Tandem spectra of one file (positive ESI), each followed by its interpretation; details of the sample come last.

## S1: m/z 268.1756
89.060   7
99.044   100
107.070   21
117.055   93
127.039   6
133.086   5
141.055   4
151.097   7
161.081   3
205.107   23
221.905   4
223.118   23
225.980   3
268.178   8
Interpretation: Composition C11H26NO6+; not identified further. Retention time: 129 s.
Assigned peaks: 268.178 = C11H26NO6+ (precursor) | 223.118 = C9H19O6+ (loss of C2H7N) | 205.107 = C9H17O5+ (loss of C2H9NO) | 151.097 = C6H15O4+ | 127.039 = C6H7O3+ | 117.055 = C5H9O3+ | 107.070 = C4H11O3+ | 99.044 = C5H7O2+ | 89.060 = C4H9O2+

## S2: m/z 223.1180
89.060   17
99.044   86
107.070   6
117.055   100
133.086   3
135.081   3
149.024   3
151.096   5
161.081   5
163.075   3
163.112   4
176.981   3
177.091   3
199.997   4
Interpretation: Ion C9H19O6+, likely [M+H]+ of C9H18O6; structure open. Retention time: 130 s.
Chance of each structure for C9H18O6 [M+H]+: 2-[2-(2-hydroxyethoxy)ethoxy]ethyl 2-hydroxypropanoate, CC(O)C(=O)OCCOCCOCCO: 0.21 | O=C(CCO)OCCOCCOCCO (in silico): 0.12 | not listed: 0.67
Assigned peaks: 161.081 = C7H13O4+ (loss of C2H6O2) | 151.096 = C6H15O4+ (loss of C3H4O2) | 117.055 = C5H9O3+ | 107.070 = C4H11O3+ | 99.044 = C5H7O2+ | 89.060 = C4H9O2+

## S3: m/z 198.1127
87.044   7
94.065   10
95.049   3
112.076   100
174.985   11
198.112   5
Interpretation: Composition C10H16NO3+; not identified further. Retention time: 134 s.
Assigned peaks: 198.112 = C10H16NO3+ (precursor) | 112.076 = C6H10NO+ (loss of C4H6O2) | 94.065 = C6H8N+ | 87.044 = C4H7O2+

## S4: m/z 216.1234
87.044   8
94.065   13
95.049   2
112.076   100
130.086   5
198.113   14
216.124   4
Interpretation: Ion C10H18NO4+, likely [M+H]+ of C10H17NO4; structure open. Likely class: Piperidines. Retention time: 137 s.
Assigned peaks: 216.124 = C10H18NO4+ (precursor) | 198.113 = C10H16NO3+ (loss of H2O) | 130.086 = C6H12NO2+ (loss of C4H6O2) | 112.076 = C6H10NO+ | 94.065 = C6H8N+ | 87.044 = C4H7O2+

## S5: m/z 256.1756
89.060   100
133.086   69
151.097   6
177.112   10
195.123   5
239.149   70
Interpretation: C10H22O6, seen as [M+NH4]+; assigned to pentaethylene glycol, OCCOCCOCCOCCOCCO. Likely class: Organooxygen compounds. Retention time: 140 s.
Chance of each structure for C10H22O6 [M+NH4]+: pentaethylene glycol, OCCOCCOCCOCCOCCO: 0.91 | not listed: 0.09
Assigned peaks: 239.149 = C10H23O6+ (loss of NH3) | 195.123 = C8H19O5+ (loss of C2H7NO) | 151.097 = C6H15O4+ | 89.060 = C4H9O2+

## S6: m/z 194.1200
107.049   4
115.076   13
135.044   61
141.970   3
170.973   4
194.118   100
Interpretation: Composition C11H16NO2+; not identified further. Retention time: 145 s.
Assigned peaks: 194.118 = C11H16NO2+ (precursor) | 135.044 = C8H7O2+ (loss of C3H9N) | 115.076 = C6H11O2+ (loss of C5H5N) | 107.049 = C7H7O+ (loss of C4H9NO)

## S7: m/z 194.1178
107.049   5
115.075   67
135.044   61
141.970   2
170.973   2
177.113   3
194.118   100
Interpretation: Composition C11H16NO2+; not identified further. Retention time: 151 s.
Assigned peaks: 194.118 = C11H16NO2+ (precursor) | 135.044 = C8H7O2+ (loss of C3H9N) | 115.075 = C6H11O2+ (loss of C5H5N) | 107.049 = C7H7O+ (loss of C4H9NO)

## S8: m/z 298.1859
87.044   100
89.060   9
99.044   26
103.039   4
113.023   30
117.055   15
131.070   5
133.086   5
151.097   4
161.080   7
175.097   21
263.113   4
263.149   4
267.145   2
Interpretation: Ion C12H28NO7+, likely [M+NH4]+ of C12H24O7; structure open. Retention time: 162 s.
Assigned peaks: 263.149 = C12H23O6+ (loss of H2O + NH3) | 161.080 = C7H13O4+ | 131.070 = C6H11O3+ | 117.055 = C5H9O3+ | 113.023 = C5H5O3+ | 99.044 = C5H7O2+ | 89.060 = C4H9O2+ | 87.044 = C4H7O2+

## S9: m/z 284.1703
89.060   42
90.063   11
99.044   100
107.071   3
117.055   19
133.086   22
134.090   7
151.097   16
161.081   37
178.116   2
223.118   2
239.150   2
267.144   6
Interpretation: Ion C11H26NO7+, likely [M+NH4]+ of C11H22O7; structure open. Retention time: 167 s.
Assigned peaks: 267.144 = C11H23O7+ (loss of NH3) | 151.097 = C6H15O4+ | 117.055 = C5H9O3+ | 99.044 = C5H7O2+ | 89.060 = C4H9O2+

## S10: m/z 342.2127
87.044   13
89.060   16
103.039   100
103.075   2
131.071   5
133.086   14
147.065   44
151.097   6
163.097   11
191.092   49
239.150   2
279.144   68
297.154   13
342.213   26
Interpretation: Ion C14H32NO8+, likely [M+NH4]+ of C14H28O8; structure open. Retention time: 168 s.
Chance of each structure for C14H28O8 [M+NH4]+: CCOC(=O)COCCOCCOCCOCCOCCO: 0.07 | CCOC(COCCOCCOCCOCC(=O)O)OCC (in silico): 0.05 | not listed: 0.88
Assigned peaks: 342.213 = C14H32NO8+ (precursor) | 297.154 = C12H25O8+ (loss of C2H7N) | 279.144 = C12H23O7+ (loss of C2H9NO) | 163.097 = C7H15O4+ | 151.097 = C6H15O4+ | 147.065 = C6H11O4+ | 131.071 = C6H11O3+ | 103.039 = C4H7O3+ | 89.060 = C4H9O2+ | 87.044 = C4H7O2+

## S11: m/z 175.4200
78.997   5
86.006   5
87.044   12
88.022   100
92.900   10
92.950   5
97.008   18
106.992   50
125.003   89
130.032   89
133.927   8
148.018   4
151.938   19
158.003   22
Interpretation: No annotation. Retention time: 172 s.

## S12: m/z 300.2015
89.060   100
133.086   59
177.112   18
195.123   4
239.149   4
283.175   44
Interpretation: C12H26O7, seen as [M+NH4]+; assigned to Hexaethylene glycol, OCCOCCOCCOCCOCCOCCO. Likely class: Organooxygen compounds. Retention time: 174 s.
Chance of each structure for C12H26O7 [M+NH4]+: Hexaethylene glycol, OCCOCCOCCOCCOCCOCCO: 0.95 | not listed: 0.05
Assigned peaks: 283.175 = C12H27O7+ (loss of NH3) | 89.060 = C4H9O2+

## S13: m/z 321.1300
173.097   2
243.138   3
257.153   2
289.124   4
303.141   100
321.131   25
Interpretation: Unknown. Retention time: 175 s.

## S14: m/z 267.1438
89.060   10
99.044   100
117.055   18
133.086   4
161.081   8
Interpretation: Composition C11H23O7+; not identified further. Retention time: 176 s.
Assigned peaks: 161.081 = C7H13O4+ | 117.055 = C5H9O3+ | 99.044 = C5H7O2+ | 89.060 = C4H9O2+

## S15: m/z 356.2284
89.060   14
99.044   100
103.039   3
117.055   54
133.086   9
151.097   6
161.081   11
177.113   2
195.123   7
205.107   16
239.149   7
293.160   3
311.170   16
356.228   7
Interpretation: Best ion formula, uncertain: C15H34NO8+. Another ion of the same compound would help confirm this. Retention time: 190 s.
Assigned peaks: 356.228 = C15H34NO8+ (precursor) | 311.170 = C13H27O8+ (loss of C2H7N) | 239.149 = C10H23O6+ | 195.123 = C8H19O5+ | 161.081 = C7H13O4+ | 151.097 = C6H15O4+ | 117.055 = C5H9O3+ | 99.044 = C5H7O2+ | 89.060 = C4H9O2+

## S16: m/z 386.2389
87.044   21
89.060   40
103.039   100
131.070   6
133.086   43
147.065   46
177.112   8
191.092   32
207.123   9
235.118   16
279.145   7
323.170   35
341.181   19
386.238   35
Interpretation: Ion C16H36NO9+, likely [M+NH4]+ of C16H32O9; structure open. Retention time: 191 s.
Chance of each structure for C16H32O9 [M+NH4]+: CCOC(=O)COCCOCCOCCOCCOCCOCCO: 0.12 | not listed: 0.88
Assigned peaks: 386.238 = C16H36NO9+ (precursor) | 341.181 = C14H29O9+ (loss of C2H7N) | 323.170 = C14H27O8+ (loss of C2H9NO) | 207.123 = C9H19O5+ | 191.092 = C8H15O5+ | 147.065 = C6H11O4+ | 131.070 = C6H11O3+ | 103.039 = C4H7O3+ | 89.060 = C4H9O2+ | 87.044 = C4H7O2+

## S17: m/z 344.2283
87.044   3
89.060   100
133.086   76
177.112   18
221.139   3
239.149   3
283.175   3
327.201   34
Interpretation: C14H30O8, seen as [M+NH4]+; assigned to heptaethylene glycol, OCCOCCOCCOCCOCCOCCOCCO. Likely class: Organooxygen compounds. Retention time: 192 s.
Chance of each structure for C14H30O8 [M+NH4]+: heptaethylene glycol, OCCOCCOCCOCCOCCOCCOCCO: 0.96 | not listed: 0.04
Assigned peaks: 327.201 = C14H31O8+ (loss of NH3) | 89.060 = C4H9O2+

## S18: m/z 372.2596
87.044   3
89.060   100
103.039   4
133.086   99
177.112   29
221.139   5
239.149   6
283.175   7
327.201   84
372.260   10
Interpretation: Ion C16H38NO8+, likely [M+NH4]+ of C16H34O8; structure open. Retention time: 195 s.
Chance of each structure for C16H34O8 [M+NH4]+: CCOCCOCCOCCOCCOCCOCCOCCO: 0.20 | not listed: 0.80
Assigned peaks: 372.260 = C16H38NO8+ (precursor) | 327.201 = C14H31O8+ (loss of C2H7N) | 283.175 = C12H27O7+ (loss of C4H11NO) | 239.149 = C10H23O6+ | 89.060 = C4H9O2+

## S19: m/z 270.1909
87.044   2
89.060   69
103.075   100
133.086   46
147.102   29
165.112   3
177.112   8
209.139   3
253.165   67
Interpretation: C11H24O6, seen as [M+NH4]+; assigned to 2,5,8,11,14-Pentaoxahexadecan-16-ol, COCCOCCOCCOCCOCCO. Likely class: Organooxygen compounds. Retention time: 195 s.
Chance of each structure for C11H24O6 [M+NH4]+: 2,5,8,11,14-Pentaoxahexadecan-16-ol, COCCOCCOCCOCCOCCO: 0.95 | not listed: 0.05
Assigned peaks: 253.165 = C11H25O6+ (loss of NH3) | 147.102 = C7H15O3+ | 103.075 = C5H11O2+ | 89.060 = C4H9O2+

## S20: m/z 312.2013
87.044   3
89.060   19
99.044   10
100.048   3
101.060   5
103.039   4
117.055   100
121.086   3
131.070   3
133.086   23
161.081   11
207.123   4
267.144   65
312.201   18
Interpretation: Ion C13H30NO7+, likely [M+NH4]+ of C13H26O7; structure open. Retention time: 198 s.
Chance of each structure for C13H26O7 [M+NH4]+: CCOCCOCCOCCOCCOCC(=O)OC: 0.08 | CCOC(=O)CCOCCOCCOCCOCCO: 0.07 | not listed: 0.85
Assigned peaks: 312.201 = C13H30NO7+ (precursor) | 267.144 = C11H23O7+ (loss of C2H7N) | 207.123 = C9H19O5+ | 161.081 = C7H13O4+ | 117.055 = C5H9O3+ | 101.060 = C5H9O2+ | 99.044 = C5H7O2+ | 89.060 = C4H9O2+

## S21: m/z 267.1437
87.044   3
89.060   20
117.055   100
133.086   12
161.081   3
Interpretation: Ion C11H23O7+, likely [M+H]+ of C11H22O7; structure open. Retention time: 198 s.
Chance of each structure for C11H22O7 [M+H]+: COC(=O)COCCOCCOCCOCCO: 0.37 | not listed: 0.63
Assigned peaks: 117.055 = C5H9O3+ | 89.060 = C4H9O2+

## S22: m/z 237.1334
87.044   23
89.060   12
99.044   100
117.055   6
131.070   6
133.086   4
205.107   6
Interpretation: Composition C10H21O6+; not identified further. Likely class: Carboxylic acids and derivatives. Retention time: 201 s.
Assigned peaks: 205.107 = C9H17O5+ (loss of CH4O) | 131.070 = C6H11O3+ | 117.055 = C5H9O3+ | 99.044 = C5H7O2+ | 89.060 = C4H9O2+ | 87.044 = C4H7O2+

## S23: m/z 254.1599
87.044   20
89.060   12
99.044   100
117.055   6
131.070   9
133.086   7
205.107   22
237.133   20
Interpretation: Composition C10H24NO6+; not identified further. Retention time: 202 s.
Assigned peaks: 237.133 = C10H21O6+ (loss of NH3) | 205.107 = C9H17O5+ (loss of CH7NO) | 131.070 = C6H11O3+ | 117.055 = C5H9O3+ | 99.044 = C5H7O2+ | 89.060 = C4H9O2+ | 87.044 = C4H7O2+

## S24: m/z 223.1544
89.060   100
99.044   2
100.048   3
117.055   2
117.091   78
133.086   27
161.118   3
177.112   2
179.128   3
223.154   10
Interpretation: Composition C10H23O5+; not identified further. Likely class: Organooxygen compounds. Retention time: 209 s.
Assigned peaks: 223.154 = C10H23O5+ (precursor) | 117.091 = C6H13O2+ | 89.060 = C4H9O2+

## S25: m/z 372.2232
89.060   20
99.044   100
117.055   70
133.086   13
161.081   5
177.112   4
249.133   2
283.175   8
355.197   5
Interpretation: Ion C15H34NO9+, likely [M+NH4]+ of C15H30O9; structure open. Retention time: 210 s.
Chance of each structure for C15H30O9 [M+NH4]+: O=C(O)CCOCCOCCOCCOCCOCCOCCO: 0.30 | not listed: 0.70
Assigned peaks: 355.197 = C15H31O9+ (loss of NH3) | 283.175 = C12H27O7+ (loss of C3H7NO2) | 161.081 = C7H13O4+ | 117.055 = C5H9O3+ | 99.044 = C5H7O2+ | 89.060 = C4H9O2+

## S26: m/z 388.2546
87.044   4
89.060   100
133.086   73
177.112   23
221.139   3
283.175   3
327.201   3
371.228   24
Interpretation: C16H34O9, seen as [M+NH4]+; assigned to Octaethylene glycol, OCCOCCOCCOCCOCCOCCOCCOCCO. Likely class: Organooxygen compounds. Retention time: 212 s.
Chance of each structure for C16H34O9 [M+NH4]+: Octaethylene glycol, OCCOCCOCCOCCOCCOCCOCCOCCO: 0.91 | not listed: 0.09
Assigned peaks: 371.228 = C16H35O9+ (loss of NH3) | 89.060 = C4H9O2+ | 87.044 = C4H7O2+

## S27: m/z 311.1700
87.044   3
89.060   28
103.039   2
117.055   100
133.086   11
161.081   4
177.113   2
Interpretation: Composition C13H27O8+; not identified further. Likely class: Carboxylic acids and derivatives. Retention time: 223 s.
Assigned peaks: 117.055 = C5H9O3+ | 89.060 = C4H9O2+

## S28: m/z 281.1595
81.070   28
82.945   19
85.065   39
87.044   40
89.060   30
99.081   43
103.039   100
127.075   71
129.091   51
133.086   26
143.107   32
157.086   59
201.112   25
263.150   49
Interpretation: Composition C12H25O7+; not identified further. Retention time: 223 s.
Assigned peaks: 263.150 = C12H23O6+ (loss of H2O) | 201.112 = C10H17O4+ (loss of C2H8O3) | 143.107 = C8H15O2+ | 129.091 = C7H13O2+ | 127.075 = C7H11O2+ | 103.039 = C4H7O3+ | 99.081 = C6H11O+ | 89.060 = C4H9O2+ | 87.044 = C4H7O2+ | 85.065 = C5H9O+ | 81.070 = C6H9+

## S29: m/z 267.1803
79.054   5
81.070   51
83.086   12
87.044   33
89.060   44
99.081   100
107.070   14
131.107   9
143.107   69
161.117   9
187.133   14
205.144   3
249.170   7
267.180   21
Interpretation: Composition C12H27O6+; not identified further. Retention time: 224 s.
Assigned peaks: 267.180 = C12H27O6+ (precursor) | 249.170 = C12H25O5+ (loss of H2O) | 187.133 = C10H19O3+ (loss of C2H8O3) | 161.117 = C8H17O3+ | 143.107 = C8H15O2+ | 131.107 = C7H15O2+ | 107.070 = C4H11O3+ | 99.081 = C6H11O+ | 89.060 = C4H9O2+ | 87.044 = C4H7O2+ | 83.086 = C6H11+ | 81.070 = C6H9+ | 79.054 = C6H7+

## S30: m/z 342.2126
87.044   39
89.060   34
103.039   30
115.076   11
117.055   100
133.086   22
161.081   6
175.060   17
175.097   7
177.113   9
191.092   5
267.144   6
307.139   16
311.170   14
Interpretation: Ion C14H32NO8+, likely [M+NH4]+ of C14H28O8; structure open. Retention time: 225 s.
Chance of each structure for C14H28O8 [M+NH4]+: COC(=O)CCOCCOCCOCCOCCOCCO: 0.11 | formylmethyl hexaethylene glycol, O=CCOCCOCCOCCOCCOCCOCCO: 0.05 | not listed: 0.84
Assigned peaks: 311.170 = C13H27O8+ (loss of CH5N) | 267.144 = C11H23O7+ (loss of C3H9NO) | 175.097 = C8H15O4+ | 175.060 = C7H11O5+ | 161.081 = C7H13O4+ | 117.055 = C5H9O3+ | 115.076 = C6H11O2+ | 103.039 = C4H7O3+ | 89.060 = C4H9O2+ | 87.044 = C4H7O2+

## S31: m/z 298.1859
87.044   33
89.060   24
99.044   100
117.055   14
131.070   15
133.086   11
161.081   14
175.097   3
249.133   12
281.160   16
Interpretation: Ion C12H28NO7+, likely [M+NH4]+ of C12H24O7; structure open. Retention time: 227 s.
Chance of each structure for C12H24O7 [M+NH4]+: COC(=O)CCOCCOCCOCCOCCO: 0.30 | COCCOC(=O)CCOCCOCCOCCO (in silico): 0.03 | not listed: 0.67
Assigned peaks: 281.160 = C12H25O7+ (loss of NH3) | 249.133 = C11H21O6+ (loss of CH7NO) | 161.081 = C7H13O4+ | 131.070 = C6H11O3+ | 117.055 = C5H9O3+ | 99.044 = C5H7O2+ | 89.060 = C4H9O2+ | 87.044 = C4H7O2+

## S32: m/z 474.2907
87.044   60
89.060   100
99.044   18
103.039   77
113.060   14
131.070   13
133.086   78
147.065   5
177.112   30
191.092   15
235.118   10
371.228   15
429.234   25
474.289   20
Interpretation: Ion C20H44NO11+, likely [M+NH4]+ of C20H40O11; structure open. Retention time: 231 s.
Chance of each structure for C20H40O11 [M+NH4]+: CCOC(=O)COCCOCCOCCOCCOCCOCCOCCOCCO (in silico): 0.19 | not listed: 0.81
Assigned peaks: 474.289 = C20H44NO11+ (precursor) | 429.234 = C18H37O11+ (loss of C2H7N) | 371.228 = C16H35O9+ | 235.118 = C10H19O6+ | 191.092 = C8H15O5+ | 147.065 = C6H11O4+ | 131.070 = C6H11O3+ | 113.060 = C6H9O2+ | 103.039 = C4H7O3+ | 99.044 = C5H7O2+ | 89.060 = C4H9O2+ | 87.044 = C4H7O2+

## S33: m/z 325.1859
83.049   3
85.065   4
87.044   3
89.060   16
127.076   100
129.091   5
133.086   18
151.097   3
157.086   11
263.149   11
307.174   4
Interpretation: Ion C14H29O8+, likely [M+H]+ of C14H28O8; structure open. Retention time: 235 s.
Assigned peaks: 263.149 = C12H23O6+ (loss of C2H6O2) | 157.086 = C8H13O3+ | 129.091 = C7H13O2+ | 127.076 = C7H11O2+ | 89.060 = C4H9O2+

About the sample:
Source given for the study: environmental samples
Mass spectrometer: Q Exactive
Preparation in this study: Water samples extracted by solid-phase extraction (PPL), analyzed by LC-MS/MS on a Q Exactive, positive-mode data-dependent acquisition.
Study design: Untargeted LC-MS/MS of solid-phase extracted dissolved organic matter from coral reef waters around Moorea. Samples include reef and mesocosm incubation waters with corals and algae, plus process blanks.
Extract: solid-phase extraction (PPL)
Setting: coral reef, Moorea
Material: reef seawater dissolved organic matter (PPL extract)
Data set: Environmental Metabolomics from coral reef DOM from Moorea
